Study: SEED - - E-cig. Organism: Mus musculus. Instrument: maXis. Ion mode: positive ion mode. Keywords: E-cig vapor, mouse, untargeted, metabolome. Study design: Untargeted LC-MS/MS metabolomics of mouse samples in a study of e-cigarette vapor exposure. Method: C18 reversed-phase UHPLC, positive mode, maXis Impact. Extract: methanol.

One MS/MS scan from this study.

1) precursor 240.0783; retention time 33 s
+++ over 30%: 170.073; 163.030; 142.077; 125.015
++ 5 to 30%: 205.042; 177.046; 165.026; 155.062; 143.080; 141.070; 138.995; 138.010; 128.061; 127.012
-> Likely formula C12H14ClNO2 ([M+H]+, ion C12H15ClNO2+).
Annotated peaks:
m/z 205.042 C12H10ClO+
m/z 177.046 C11H10Cl+
m/z 170.073 C9H13ClN+
m/z 163.030 C10H8Cl+
m/z 155.062 C9H12Cl+
m/z 142.077 C11H10+•
m/z 141.070 C11H9+
m/z 138.995 C7H4ClO+
m/z 138.010 C7H5ClN+
m/z 128.061 C10H8+•
m/z 125.015 C7H6Cl+
Possible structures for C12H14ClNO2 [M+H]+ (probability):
0.25 Hydroxynorketamine, NC1(c2ccccc2Cl)CCCC(O)C1=O
0.03 2-[2-(4-chlorophenyl)pyrrolidin-3-yl]acetic acid, O=C(O)CC1CCNC1c1ccc(Cl)cc1
0.72 other
